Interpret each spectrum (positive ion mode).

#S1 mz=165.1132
[75.949, 7]
[106.038, 7]
[107.060, 60] C6H7N2+ loss of C2H6N2
[108.056, 12] C5H6N3+ loss of C3H7N
[109.074, 8]
[117.952, 7]
[123.097, 16]
[123.121, 6]
[124.087, 81] C6H10N3+ loss of C2H3N
[125.082, 42] C5H9N4+ loss of C3H4
[136.087, 12] C7H10N3+ loss of CH3N
[138.055, 7]
[141.062, 9]
[147.093, 10]
[148.087, 67] C8H10N3+ loss of NH3
[149.085, 7]
[150.957, 5]
[163.058, 8]
[165.114, 100] C8H13N4+ precursor
Annotation: Ion formula C8H13N4+; adduct and structure open. Confidence 1.00. RT = 10.0 min

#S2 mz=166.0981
[80.950, 11]
[83.060, 5] C4H7N2+ loss of C4H5NO
[84.044, 6] C4H6NO+ loss of C4H6N2
[84.062, 4]
[85.076, 4] C4H9N2+ loss of C4H3NO
[96.079, 4]
[120.063, 7]
[120.081, 4]
[121.075, 6] C7H9N2+ loss of CH3NO
[124.040, 7]
[124.087, 100] C6H10N3+ loss of C2H2O
[125.040, 3]
[125.070, 14] C6H9N2O+ loss of C2H3N
[125.094, 8]
[133.975, 4]
[139.125, 4]
[148.088, 8] C8H10N3+ loss of H2O
[149.094, 4]
[166.098, 95] C8H12N3O+ precursor
Annotation: C8H12N3O+; most likely C8H11N3O as [M+H]+. No structure assigned. Confidence 0.94. RT = 8.0 min

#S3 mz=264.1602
[86.097, 2]
[99.081, 14] C6H11O+ (piece *C(=O)CCCCC)
[103.055, 1] C8H7+ loss of C7H15NO3
[119.976, 1]
[120.046, 2]
[120.080, 99] C8H10N+ phenylalanine immonium
[121.085, 9]
[131.046, 3]
[147.112, 2]
[149.061, 3] C9H9O2+ (piece *C(Cc1ccccc1)C(=O)O)
[161.997, 1]
[166.086, 100] C9H12NO2+ (piece *NC(Cc1ccccc1)C(=O)O)
[167.089, 11]
[177.065, 1]
[218.154, 2] C14H20NO+ loss of CH2O2
[239.132, 1]
[241.104, 2]
[243.303, 1]
[244.170, 1]
[246.148, 1]
[249.073, 2]
[253.108, 2]
Annotation: Neutral formula C15H21NO3 ([M+H]+); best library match Phe-C6:0, SMILES CCCCCC(=O)NC(Cc1ccccc1)C(=O)O. Isomers are not excluded. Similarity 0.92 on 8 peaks. RT = 3.3 min

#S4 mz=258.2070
[83.057, 2]
[86.096, 70] C5H12N+ loss of C9H16O3
[87.043, 2]
[109.097, 3]
[127.110, 15] C8H15O+ loss of C6H13NO2
[128.118, 2]
[132.102, 100] C6H14NO2+ loss of C8H14O
[133.103, 6]
[136.077, 2]
[177.075, 2]
[189.070, 2]
[198.094, 3]
[212.200, 5] C13H26NO+ loss of CH2O2
[213.144, 2]
[213.207, 4]
[216.944, 2]
[222.076, 2]
[226.114, 3]
[236.118, 2]
[240.192, 4]
[241.205, 2]
[242.121, 2]
Annotation: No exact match. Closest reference: C4:0 N-Acyl Leucine, CCCC(=O)NC(CC(C)C)C(=O)O ([M+H]+ 202.1438), shifted by +56.0626 (+C4H8). Formula C14H27NO3, [M+H]+. The formula is firmer than the structure. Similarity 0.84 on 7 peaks. RT = 3.8 min

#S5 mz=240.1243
[82.065, 4]
[84.044, 10] C4H6NO+ loss of C8H12O3
[96.043, 6] C5H6NO+ loss of C7H12O3
[124.115, 4]
[130.976, 5]
[145.067, 4]
[148.961, 5]
[152.088, 4]
[152.108, 22] C9H14NO+ loss of C3H4O3
[154.115, 6]
[179.090, 6]
[179.155, 4]
[194.986, 4]
[198.114, 100] C10H16NO3+ loss of C2H2O
[199.082, 8]
[199.113, 12]
[203.120, 4]
[204.102, 5] C12H14NO2+ loss of 2 H2O
[207.124, 4]
[212.120, 6]
[215.095, 4]
[240.121, 8] C12H18NO4+ precursor
Annotation: C12H18NO4+; most likely C12H17NO4 as [M+H]+. No structure assigned. Confidence 0.91. RT = 3.4 min

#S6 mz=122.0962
[79.051, 1]
[80.057, 2]
[82.067, 1]
[103.055, 5]
[103.126, 3]
[105.069, 100] C8H9+ loss of NH3
[106.076, 4]
[107.066, 1]
[108.028, 1]
[122.096, 31] C8H12N+ precursor
Annotation: Ion formula C8H12N+; adduct and structure open. Confidence 1.00. RT = 4.7 min

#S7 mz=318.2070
[86.097, 13] C5H12N+
[120.080, 79] C8H10N+ loss of C11H18O3
[121.081, 10]
[150.065, 8]
[150.092, 8] C9H12NO+ loss of C10H16O2
[153.124, 8]
[154.925, 11]
[166.084, 100] C9H12NO2+ loss of C10H16O
[167.029, 8]
[167.089, 21]
[203.075, 10]
[227.839, 12]
[237.118, 10]
[243.055, 11]
[251.130, 8]
[263.097, 8]
[275.091, 8]
[280.938, 10]
[291.118, 9]
[293.064, 8]
[294.108, 10]
[316.180, 10]
Annotation: Ion formula C19H28NO3+; adduct and structure open. Confidence 0.96. RT = 4.2 min

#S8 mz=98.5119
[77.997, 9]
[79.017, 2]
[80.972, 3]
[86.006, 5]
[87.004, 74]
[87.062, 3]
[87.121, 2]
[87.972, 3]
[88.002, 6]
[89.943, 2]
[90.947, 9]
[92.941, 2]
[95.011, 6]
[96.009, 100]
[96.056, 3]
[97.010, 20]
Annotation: Unknown. RT = 10.1 min

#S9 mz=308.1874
[86.099, 3]
[91.054, 12] C7H7+
[119.049, 10] C8H7O+ loss of C9H19NO3
[121.064, 3]
[123.042, 24] C7H7O2+ loss of C10H19NO2
[127.112, 12] C8H15O+ loss of C9H11NO3
[136.076, 85] C8H10NO+ loss of C9H16O3
[137.098, 3]
[147.043, 5] C9H7O2+ loss of C8H19NO2
[149.062, 3]
[161.050, 3]
[165.056, 44] C9H9O3+ loss of C8H17NO
[166.033, 3]
[166.126, 3]
[182.082, 100] C9H12NO3+ loss of C8H14O
[183.087, 4]
[185.131, 3]
[193.139, 3]
[195.107, 3]
[244.130, 3]
[262.182, 8] C16H24NO2+ loss of CH2O2
[306.233, 4]
Annotation: Level 3: C17H25NO4 | [M+H]+ | Tyr-C8:0 or isomer | CCCCCCCC(=O)NC(Cc1ccc(O)cc1)C(=O)O. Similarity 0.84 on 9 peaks. RT = 3.3 min

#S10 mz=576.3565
[81.040, 11]
[86.096, 26] C5H12N+
[110.073, 50]
[116.067, 26]
[138.066, 20] C6H8N3O+
[138.133, 11]
[178.097, 14] C9H12N3O+
[178.135, 21]
[183.148, 38] C10H19N2O+
[184.146, 18]
[206.129, 11] C11H16N3O+
[211.143, 43] C11H19N2O2+
[212.147, 17]
[223.159, 33]
[251.152, 70]
[310.031, 12]
[326.211, 76]
[327.212, 20]
[379.068, 11]
[399.663, 11]
[461.295, 36]
[576.349, 100] C28H46N7O6+ precursor
Annotation: C28H46N7O6+; most likely C28H45N7O6 as [M+H]+. No structure assigned. Confidence 0.93. RT = 11.2 min.
Possible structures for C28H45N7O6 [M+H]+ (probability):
CC(C)CC(NC(=O)C1CCCN1C(=O)C(CC(C)C)NC(=O)C(N)Cc1cnc[nH]1)C(=O)N1CCCC1C(=O)O: 30%
CCC(C)C(NC(=O)C1CCCN1C(=O)C(NC(=O)C(N)Cc1cnc[nH]1)C(C)CC)C(=O)N1CCCC1C(=O)O (in silico): 4%
CCC(C)C(NC(=O)C(N)Cc1cnc[nH]1)C(=O)N1CCCC1C(=O)NC(CC(C)C)C(=O)N1CCCC1C(=O)O (in silico): 3%
something else: 63%

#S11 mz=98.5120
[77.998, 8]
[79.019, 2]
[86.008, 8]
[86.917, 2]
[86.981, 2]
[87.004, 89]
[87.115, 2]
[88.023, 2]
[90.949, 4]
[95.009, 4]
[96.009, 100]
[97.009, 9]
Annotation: Not annotated. RT = 10.1 min

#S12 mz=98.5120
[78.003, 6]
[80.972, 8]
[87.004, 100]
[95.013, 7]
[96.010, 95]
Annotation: No confident match or formula. RT = 10.5 min

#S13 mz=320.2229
[85.100, 1] C6H13+
[95.084, 2]
[103.057, 1]
[107.050, 1]
[120.080, 64] C8H10N+ phenylalanine immonium
[121.085, 7]
[131.049, 3] C9H7O+ loss of C10H23NO2
[149.062, 2]
[155.143, 6] C10H19O+ (piece *C(=O)CCCCCCCCC)
[166.087, 100] C9H12NO2+ (piece *NC(Cc1ccccc1)C(=O)O)
[167.090, 10]
[168.090, 3]
[299.087, 1]
[317.108, 1]
[320.228, 1]
Annotation: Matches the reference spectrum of Phe-C10:0. Formula C19H29NO3, ion [M+H]+, structure CCCCCCCCCC(=O)NC(Cc1ccccc1)C(=O)O. Regioisomers cannot be ruled out by MS2. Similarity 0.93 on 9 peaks. RT = 4.6 min

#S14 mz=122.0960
[79.053, 3]
[81.035, 1]
[90.945, 1]
[99.006, 2]
[103.056, 2]
[105.043, 1]
[105.070, 100] C8H9+ loss of NH3
[106.068, 3]
[122.097, 20] C8H12N+ precursor
Annotation: Ion formula C8H12N+; adduct and structure open. Confidence 0.99. RT = 5.1 min

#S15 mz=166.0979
[83.062, 7] C4H7N2+ loss of C4H5NO
[84.050, 4]
[107.062, 5] C6H7N2+ loss of C2H5NO
[110.069, 3]
[120.082, 6]
[123.090, 5] C7H11N2+ loss of HNCO
[124.087, 97] C6H10N3+ loss of C2H2O
[125.087, 18]
[127.065, 3]
[136.083, 4]
[139.123, 2]
[146.972, 2]
[147.092, 5]
[148.063, 5]
[148.085, 6] C8H10N3+ loss of H2O
[149.073, 2]
[149.094, 4]
[152.031, 5]
[154.984, 2]
[166.098, 100] C8H12N3O+ precursor
Annotation: C8H12N3O+; most likely C8H11N3O as [M+H]+. No structure assigned. Confidence 0.94. RT = 8.5 min.
Possible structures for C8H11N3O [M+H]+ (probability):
N-(4,6-dimethylpyrimidin-2-yl)acetamide, CC(=O)Nc1nc(C)cc(C)n1: 5%
N-(2,5-dimethylpyrimidin-4-yl)acetamide, CC(=O)Nc1nc(C)ncc1C (in silico): 5%
something else: 90%

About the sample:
Source given for the study: Escherichia coli
Acquired on: maXis 4G
Study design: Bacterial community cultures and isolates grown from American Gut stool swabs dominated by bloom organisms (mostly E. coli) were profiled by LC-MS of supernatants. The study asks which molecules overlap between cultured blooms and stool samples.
Medium: tryptic soy broth
Material: culture supernatant
Extract: solid-phase extraction, methanol eluate
Title: AMG Bloom Attack
Keywords: bacteria, cultures, bloom
